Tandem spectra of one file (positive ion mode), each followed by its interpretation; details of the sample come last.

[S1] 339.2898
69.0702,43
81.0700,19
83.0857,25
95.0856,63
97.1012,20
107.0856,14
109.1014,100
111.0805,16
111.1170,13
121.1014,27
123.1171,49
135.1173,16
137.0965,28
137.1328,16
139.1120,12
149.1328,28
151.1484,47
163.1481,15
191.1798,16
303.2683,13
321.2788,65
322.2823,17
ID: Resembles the [M+H]+ spectrum of FA 18:2;O (m/z 297.2424); the precursor differs by +C3H6. That gives C21H38O3 ([M+H]+). Treat the relationship as a lead only. Elutes at 362 s.
Fragment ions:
- 69.0702: C5H9+
- 81.0700: C6H9+
- 83.0857: C6H11+
- 95.0856: C7H11+
- 97.1012: C7H13+
- 107.0856: C8H11+
- 109.1014: C8H13+
- 111.0805: C7H11O+
- 111.1170: C8H15+
- 123.1171: C9H15+
- 135.1173: C10H15+
- 137.1328: C10H17+
- 139.1120: C9H15O+
- 149.1328: C11H17+ (C10H22O3 lost)
- 151.1484: C11H19+ (C10H20O3 lost)
- 163.1481: C12H19+ (C9H20O3 lost)
- 191.1798: C14H23+ (C7H16O3 lost)
- 303.2683: C21H35O+ (2 H2O lost)
- 321.2788: C21H37O2+ (H2O lost)

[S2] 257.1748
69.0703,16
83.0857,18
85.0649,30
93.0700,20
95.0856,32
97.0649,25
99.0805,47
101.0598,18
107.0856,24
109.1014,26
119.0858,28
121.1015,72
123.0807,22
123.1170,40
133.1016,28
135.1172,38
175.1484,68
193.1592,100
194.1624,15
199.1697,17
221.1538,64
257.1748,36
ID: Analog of Dodecanedioic acid (O=C(O)CCCCCCCCCCC(=O)O); mass difference +26.0157, +C2H2. Ion C14H25O4+, neutral C14H24O4. The scaffold is a hypothesis. Elutes at 241 s.
Fragment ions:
- 69.0703: C5H9+ (C9H16O4 lost)
- 83.0857: C6H11+ (C8H14O4 lost)
- 85.0649: C5H9O+ (C9H16O3 lost)
- 93.0700: C7H9+ (C7H16O4 lost)
- 95.0856: C7H11+ (C7H14O4 lost)
- 97.0649: C6H9O+ (C8H16O3 lost)
- 99.0805: C6H11O+ (C8H14O3 lost)
- 101.0598: C5H9O2+ (C9H16O2 lost)
- 107.0856: C8H11+ (C6H14O4 lost)
- 109.1014: C8H13+ (C6H12O4 lost)
- 119.0858: C9H11+ (C5H14O4 lost)
- 123.1170: C9H15+ (C5H10O4 lost)
- 133.1016: C10H13+ (C4H12O4 lost)
- 135.1172: C10H15+ (C4H10O4 lost)
- 175.1484: C13H19+ (CH6O4 lost)
- 193.1592: C13H21O+ (CH2O2 + H2O lost)
- 221.1538: C14H21O2+ (2 H2O lost)
- 257.1748: precursor

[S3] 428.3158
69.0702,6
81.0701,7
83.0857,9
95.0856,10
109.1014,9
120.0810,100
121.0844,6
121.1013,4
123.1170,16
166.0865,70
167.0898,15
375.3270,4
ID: Likely formula C27H41NO3 ([M+H]+, ion C27H42NO3+). Confidence 0.93. Elutes at 396 s.
Fragment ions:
- 69.0702: C5H9+
- 81.0701: C6H9+
- 83.0857: C6H11+
- 95.0856: C7H11+
- 109.1014: C8H13+
- 120.0810: C8H10N+
- 123.1170: C9H15+
- 166.0865: C9H12NO2+

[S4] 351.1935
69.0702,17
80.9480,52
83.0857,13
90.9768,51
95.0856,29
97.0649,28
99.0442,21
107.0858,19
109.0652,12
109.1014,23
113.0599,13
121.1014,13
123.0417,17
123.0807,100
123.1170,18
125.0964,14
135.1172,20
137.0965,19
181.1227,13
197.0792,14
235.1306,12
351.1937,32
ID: The ion is C18H32KO4+. This ion alone may not settle the call. Confidence 0.93. Elutes at 287 s.
Fragment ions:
- 69.0702: C5H9+
- 83.0857: C6H11+
- 95.0856: C7H11+
- 97.0649: C6H9O+
- 99.0442: C5H7O2+
- 107.0858: C8H11+
- 109.0652: C7H9O+
- 109.1014: C8H13+
- 113.0599: C6H9O2+
- 123.1170: C9H15+
- 125.0964: C8H13O+
- 135.1172: C10H15+
- 137.0965: C9H13O+
- 181.1227: C11H17O2+ (C7H15KO2 lost)
- 351.1937: precursor

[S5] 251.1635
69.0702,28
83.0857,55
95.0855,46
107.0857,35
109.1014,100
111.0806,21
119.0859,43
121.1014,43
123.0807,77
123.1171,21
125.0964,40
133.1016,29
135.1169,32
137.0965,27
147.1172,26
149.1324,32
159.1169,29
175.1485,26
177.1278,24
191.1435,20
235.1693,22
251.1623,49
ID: The ion is C15H23O3+. Confidence 1.00. Elutes at 258 s.
Fragment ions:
- 69.0702: C5H9+ (C10H14O3 lost)
- 83.0857: C6H11+ (C9H12O3 lost)
- 95.0855: C7H11+ (C8H12O3 lost)
- 107.0857: C8H11+ (C7H12O3 lost)
- 109.1014: C8H13+ (C7H10O3 lost)
- 111.0806: C7H11O+ (C8H12O2 lost)
- 119.0859: C9H11+ (C6H12O3 lost)
- 123.1171: C9H15+ (C6H8O3 lost)
- 125.0964: C8H13O+ (C7H10O2 lost)
- 133.1016: C10H13+ (C5H10O3 lost)
- 135.1169: C10H15+ (C5H8O3 lost)
- 137.0965: C9H13O+ (C6H10O2 lost)
- 147.1172: C11H15+ (C4H8O3 lost)
- 149.1324: C11H17+ (C4H6O3 lost)
- 159.1169: C12H15+ (C3H8O3 lost)
- 175.1485: C13H19+ (C2H4O3 lost)
- 177.1278: C12H17O+ (C3H6O2 lost)
- 191.1435: C13H19O+ (C2H4O2 lost)
- 251.1623: precursor

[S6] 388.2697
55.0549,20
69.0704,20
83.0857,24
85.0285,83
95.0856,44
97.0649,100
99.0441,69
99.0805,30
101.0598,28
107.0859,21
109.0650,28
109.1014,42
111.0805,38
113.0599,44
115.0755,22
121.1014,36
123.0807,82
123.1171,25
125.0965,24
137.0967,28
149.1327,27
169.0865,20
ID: Level 3: CAR 13:1;O2 | C20H37NO6 | [M+H]+. Elutes at 248 s.
Fragment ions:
- 55.0549: C4H7+
- 69.0704: C5H9+
- 83.0857: C6H11+
- 85.0285: C4H5O2+
- 95.0856: C7H11+
- 97.0649: C6H9O+
- 99.0441: C5H7O2+
- 99.0805: C6H11O+
- 101.0598: C5H9O2+
- 107.0859: C8H11+
- 109.0650: C7H9O+
- 109.1014: C8H13+
- 111.0805: C7H11O+
- 113.0599: C6H9O2+
- 115.0755: C6H11O2+
- 123.1171: C9H15+
- 125.0965: C8H13O+
- 137.0967: C9H13O+
- 149.1327: C11H17+
- 169.0865: C9H13O3+

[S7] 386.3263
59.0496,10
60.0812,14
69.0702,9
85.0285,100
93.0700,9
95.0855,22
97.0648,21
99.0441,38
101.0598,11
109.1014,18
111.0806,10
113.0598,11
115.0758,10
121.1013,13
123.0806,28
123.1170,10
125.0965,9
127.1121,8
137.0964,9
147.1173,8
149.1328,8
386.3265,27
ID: The ion is C22H44NO4+. Confidence 0.97. Elutes at 307 s.
Fragment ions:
- 59.0496: C3H7O+
- 60.0812: C3H10N+
- 69.0702: C5H9+
- 85.0285: C4H5O2+
- 93.0700: C7H9+
- 95.0855: C7H11+
- 97.0648: C6H9O+
- 99.0441: C5H7O2+
- 101.0598: C5H9O2+
- 109.1014: C8H13+
- 111.0806: C7H11O+
- 113.0598: C6H9O2+
- 115.0758: C6H11O2+
- 123.1170: C9H15+
- 125.0965: C8H13O+
- 127.1121: C8H15O+
- 137.0964: C9H13O+
- 147.1173: C11H15+
- 149.1328: C11H17+
- 386.3265: precursor

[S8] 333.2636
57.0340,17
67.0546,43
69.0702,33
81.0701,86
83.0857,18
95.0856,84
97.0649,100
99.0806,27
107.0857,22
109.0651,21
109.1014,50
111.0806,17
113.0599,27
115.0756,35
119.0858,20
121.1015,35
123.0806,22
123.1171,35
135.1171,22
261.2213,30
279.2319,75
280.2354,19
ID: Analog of FA 18:1;O2; mass difference +18.0106, +H2O. Ion formula C18H37O5+. Treat the relationship as a lead only. Elutes at 229 s.
Fragment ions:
- 67.0546: C5H7+
- 69.0702: C5H9+
- 81.0701: C6H9+
- 83.0857: C6H11+
- 95.0856: C7H11+
- 97.0649: C6H9O+
- 99.0806: C6H11O+
- 107.0857: C8H11+
- 109.0651: C7H9O+
- 109.1014: C8H13+
- 111.0806: C7H11O+
- 115.0756: C6H11O2+
- 119.0858: C9H11+
- 123.1171: C9H15+
- 135.1171: C10H15+ (C8H22O5 lost)
- 261.2213: C18H29O+ (H8O4 lost)
- 279.2319: C18H31O2+ (3 H2O lost)

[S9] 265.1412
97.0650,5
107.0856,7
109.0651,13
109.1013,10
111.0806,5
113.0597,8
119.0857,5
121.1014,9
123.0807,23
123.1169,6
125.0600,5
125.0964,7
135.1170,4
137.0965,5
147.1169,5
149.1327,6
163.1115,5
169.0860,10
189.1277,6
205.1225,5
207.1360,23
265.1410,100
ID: The ion is C13H22NaO4+. This ion alone may not settle the call. Confidence 0.97. Elutes at 228 s.
Fragment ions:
- 97.0650: C6H9O+ (C7H13NaO3 lost)
- 107.0856: C8H11+ (C5H11NaO4 lost)
- 109.0651: C7H9O+ (C6H13NaO3 lost)
- 109.1013: C8H13+ (C5H9NaO4 lost)
- 111.0806: C7H11O+ (C6H11NaO3 lost)
- 113.0597: C6H9O2+ (C7H13NaO2 lost)
- 119.0857: C9H11+ (C4H11NaO4 lost)
- 123.1169: C9H15+ (C4H7NaO4 lost)
- 125.0600: C7H9O2+ (C6H13NaO2 lost)
- 125.0964: C8H13O+ (C5H9NaO3 lost)
- 135.1170: C10H15+ (C3H7NaO4 lost)
- 137.0965: C9H13O+ (C4H9NaO3 lost)
- 147.1169: C11H15+ (C2H7NaO4 lost)
- 149.1327: C11H17+ (C2H5NaO4 lost)
- 163.1115: C11H15O+ (C2H7NaO3 lost)
- 169.0860: C9H13O3+ (C4H9NaO lost)
- 189.1277: C13H17O+ (H5NaO3 lost)
- 205.1225: C13H17O2+ (H5NaO2 lost)
- 207.1360: C11H20NaO2+ (C2H2O2 lost)
- 265.1410: precursor

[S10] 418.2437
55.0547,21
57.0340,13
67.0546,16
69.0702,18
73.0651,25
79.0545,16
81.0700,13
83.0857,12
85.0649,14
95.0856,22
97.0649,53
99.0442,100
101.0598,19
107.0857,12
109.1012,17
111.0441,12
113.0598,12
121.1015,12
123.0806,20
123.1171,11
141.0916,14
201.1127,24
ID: Best ion formula, uncertain: C20H36NO8+. Confidence 0.77. Elutes at 324 s.
Fragment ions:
- 55.0547: C4H7+
- 57.0340: C3H5O+
- 67.0546: C5H7+
- 69.0702: C5H9+
- 73.0651: C4H9O+
- 79.0545: C6H7+
- 81.0700: C6H9+
- 83.0857: C6H11+
- 85.0649: C5H9O+
- 95.0856: C7H11+
- 97.0649: C6H9O+
- 99.0442: C5H7O2+
- 101.0598: C5H9O2+
- 107.0857: C8H11+
- 109.1012: C8H13+
- 111.0441: C6H7O2+
- 113.0598: C6H9O2+
- 123.1171: C9H15+
- 141.0916: C8H13O2+
- 201.1127: C10H17O4+

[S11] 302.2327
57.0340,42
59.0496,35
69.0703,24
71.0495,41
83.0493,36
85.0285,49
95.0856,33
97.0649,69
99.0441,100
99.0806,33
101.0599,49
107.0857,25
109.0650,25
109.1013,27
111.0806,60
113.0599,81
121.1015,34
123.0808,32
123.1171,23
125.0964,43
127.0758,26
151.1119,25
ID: Best ion formula, uncertain: C16H32NO4+. Confidence 0.79. Elutes at 241 s.
Fragment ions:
- 57.0340: C3H5O+
- 59.0496: C3H7O+
- 69.0703: C5H9+
- 71.0495: C4H7O+
- 83.0493: C5H7O+
- 85.0285: C4H5O2+
- 95.0856: C7H11+
- 97.0649: C6H9O+
- 99.0441: C5H7O2+
- 99.0806: C6H11O+
- 101.0599: C5H9O2+
- 107.0857: C8H11+ (C8H21NO4 lost)
- 109.0650: C7H9O+ (C9H23NO3 lost)
- 109.1013: C8H13+ (C8H19NO4 lost)
- 111.0806: C7H11O+ (C9H21NO3 lost)
- 113.0599: C6H9O2+ (C10H23NO2 lost)
- 123.1171: C9H15+ (C7H17NO4 lost)
- 125.0964: C8H13O+ (C8H19NO3 lost)
- 127.0758: C7H11O2+ (C9H21NO2 lost)
- 151.1119: C10H15O+ (C6H17NO3 lost)

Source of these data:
Organism or sample type: Mus musculus
Mass spectrometer: Q Exactive
Material: feces
Treatment: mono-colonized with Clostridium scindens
Dataset: Mono-Colonized GF Reporter Mice
Keywords: Germ-free, Mouse
